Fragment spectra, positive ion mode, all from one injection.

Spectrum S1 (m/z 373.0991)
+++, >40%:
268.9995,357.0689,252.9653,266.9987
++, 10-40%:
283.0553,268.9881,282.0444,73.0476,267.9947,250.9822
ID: Not annotated. Retention time: 40.3 min.

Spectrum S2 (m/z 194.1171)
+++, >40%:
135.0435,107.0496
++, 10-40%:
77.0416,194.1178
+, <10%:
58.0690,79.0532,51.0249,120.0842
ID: Composition C11H16NO2+; not identified further. Estimated probability 1.00. Retention time: 40.0 min.
Assigned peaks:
194.1178: precursor
135.0435: C8H7O2+
107.0496: C7H7O+

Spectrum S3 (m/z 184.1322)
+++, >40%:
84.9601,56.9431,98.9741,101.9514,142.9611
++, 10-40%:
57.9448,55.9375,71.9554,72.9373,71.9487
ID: No annotation. Retention time: 40.4 min.

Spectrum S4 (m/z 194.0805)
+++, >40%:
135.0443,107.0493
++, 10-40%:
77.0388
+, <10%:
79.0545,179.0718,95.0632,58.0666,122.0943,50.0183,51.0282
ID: Composition C10H12NO3+; not identified further. Estimated probability 1.00. Retention time: 40.0 min.
Assigned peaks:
135.0443: C8H7O2+
107.0493: C7H7O+
79.0545: C6H7+
77.0388: C6H5+

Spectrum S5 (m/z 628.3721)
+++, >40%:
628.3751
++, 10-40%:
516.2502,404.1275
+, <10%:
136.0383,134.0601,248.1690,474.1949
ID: C38H49N3O5, seen as [M+H]+. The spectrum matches Bemotrizinol, C(Oc1ccc(-c2nc(-c3ccc(OC)cc3)nc(-c3ccc(OCC(CC)CCCC)cc3O)n2)c(O)c1)C(CC)CCCC (MSI level 2). Retention time: 37.3 min.
Assigned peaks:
628.3751: precursor
516.2502: C30H34N3O5+
404.1275: C22H18N3O5+
134.0601: C8H8NO+

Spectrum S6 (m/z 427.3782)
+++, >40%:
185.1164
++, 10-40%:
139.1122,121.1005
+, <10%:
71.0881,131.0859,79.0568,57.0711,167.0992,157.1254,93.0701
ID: Level 3: related to the [M+H]+ ion of Bis(2-ethylhexyl) nonanedioate, CCCCC(CC)COC(=O)CCCCCCCC(=O)OCC(CC)CCCC, with +CH2 (+14.0157 Da). Formula C26H50O4, [M+H]+. Likely change: one more CH2 (methylated form or homolog). Treat the relationship as a lead only. Retention time: 39.0 min.
Assigned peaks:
185.1164: C10H17O3+
139.1122: C9H15O+
121.1005: C9H13+
57.0711: C4H9+

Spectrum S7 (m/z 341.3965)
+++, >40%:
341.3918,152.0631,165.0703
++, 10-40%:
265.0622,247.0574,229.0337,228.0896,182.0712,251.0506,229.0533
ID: Unknown. Retention time: 39.0 min.

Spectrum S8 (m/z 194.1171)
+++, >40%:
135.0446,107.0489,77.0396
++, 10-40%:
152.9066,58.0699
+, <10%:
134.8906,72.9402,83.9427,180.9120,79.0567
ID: Composition C11H16NO2+; not identified further. Estimated probability 1.00. Retention time: 40.5 min.
Assigned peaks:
135.0446: C8H7O2+
107.0489: C7H7O+
77.0396: C6H5+

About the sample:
Source given for the study: vinegar
Instrument: Agilent 5977B,  TripleTOF5600
Run details: material: commercial vinegar
Project: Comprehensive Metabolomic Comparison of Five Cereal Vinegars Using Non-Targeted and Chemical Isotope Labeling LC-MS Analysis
Keywords: GC-MS, LC-MS
